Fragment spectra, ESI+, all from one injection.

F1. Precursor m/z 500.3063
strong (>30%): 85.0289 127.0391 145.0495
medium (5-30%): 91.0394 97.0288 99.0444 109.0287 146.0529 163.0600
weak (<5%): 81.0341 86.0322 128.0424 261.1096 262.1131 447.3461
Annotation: Fragment formulas: 163.0600 C6H11O5+, 145.0495 C6H9O4+, 127.0391 C6H7O3+, 109.0287 C6H5O2+, 97.0288 C5H5O2+, 85.0289 C4H5O2+. Likely formula C22H42O11 ([M+NH4]+, ion C22H46NO11+). Retention 227 s.
Ranked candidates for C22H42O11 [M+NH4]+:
decyl beta-maltopyranoside, CCCCCCCCCCOC1OC(CO)C(OC2OC(CO)C(O)C(O)C2O)C(O)C1O, p=0.10
CCCCCCCCCCOC1OC(CO)C(O)C(O)C1OC1OC(CO)C(O)C(O)C1O, p=0.07
not listed, p=0.83

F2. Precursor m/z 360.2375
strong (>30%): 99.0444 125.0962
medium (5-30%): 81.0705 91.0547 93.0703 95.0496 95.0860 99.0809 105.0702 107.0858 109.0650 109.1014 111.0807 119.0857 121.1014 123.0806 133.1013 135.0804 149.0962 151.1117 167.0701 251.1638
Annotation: Likely formula C18H30O6 ([M+NH4]+, ion C18H34NO6+). Retention 233 s.

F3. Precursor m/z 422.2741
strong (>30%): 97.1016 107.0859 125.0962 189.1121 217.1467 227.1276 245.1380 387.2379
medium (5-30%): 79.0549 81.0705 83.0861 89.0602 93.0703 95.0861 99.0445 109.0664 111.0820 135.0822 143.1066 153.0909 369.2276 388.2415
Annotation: Composition C20H40NO8+; not identified further. Retention 235 s.

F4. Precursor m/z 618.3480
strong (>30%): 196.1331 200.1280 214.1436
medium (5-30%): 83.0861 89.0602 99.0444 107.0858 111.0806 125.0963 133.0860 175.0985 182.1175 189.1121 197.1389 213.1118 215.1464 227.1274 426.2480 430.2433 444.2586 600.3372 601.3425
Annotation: C30H52NO12+ fits the precursor and fragments; [M+H]+ of C30H51NO12. Structure not assigned. Retention 248 s.

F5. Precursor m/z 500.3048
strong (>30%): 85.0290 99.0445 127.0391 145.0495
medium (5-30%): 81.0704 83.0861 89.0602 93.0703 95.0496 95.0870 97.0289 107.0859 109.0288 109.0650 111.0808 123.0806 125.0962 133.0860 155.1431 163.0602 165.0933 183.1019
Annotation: Fragments: 145.0495 C6H9O4+, 127.0391 C6H7O3+, 99.0445 C5H7O2+, 97.0289 C5H5O2+, 89.0602 C4H9O2+, 85.0290 C4H5O2+. Likely formula C22H42O11 ([M+NH4]+, ion C22H46NO11+). Retention 250 s.

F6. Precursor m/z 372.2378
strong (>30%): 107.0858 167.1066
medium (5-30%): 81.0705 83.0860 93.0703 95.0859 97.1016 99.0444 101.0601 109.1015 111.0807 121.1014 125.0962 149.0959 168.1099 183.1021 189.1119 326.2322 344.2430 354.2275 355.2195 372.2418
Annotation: Composition C19H34NO6+; not identified further. Retention 264 s.

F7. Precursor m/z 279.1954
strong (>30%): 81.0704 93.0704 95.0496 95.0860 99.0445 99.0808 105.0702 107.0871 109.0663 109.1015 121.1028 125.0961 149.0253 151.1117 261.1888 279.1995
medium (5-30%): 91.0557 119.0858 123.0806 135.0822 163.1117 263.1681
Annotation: Unassigned. Retention 268 s.

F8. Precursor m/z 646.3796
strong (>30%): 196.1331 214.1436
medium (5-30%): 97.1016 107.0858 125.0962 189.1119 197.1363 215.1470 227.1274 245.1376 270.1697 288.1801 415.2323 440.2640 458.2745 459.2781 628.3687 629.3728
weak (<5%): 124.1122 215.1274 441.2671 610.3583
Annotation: Likely formula C32H55NO12 ([M+H]+, ion C32H56NO12+). Likely class: Glycerolipids. Retention 269 s.

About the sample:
Listed for the study as a whole: Homo sapiens, environmental samples
Instrument: Orbitrap (Q-Exactive)
Preparation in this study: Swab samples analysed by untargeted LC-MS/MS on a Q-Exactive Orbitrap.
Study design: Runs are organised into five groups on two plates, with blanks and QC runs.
Sample: material: swab
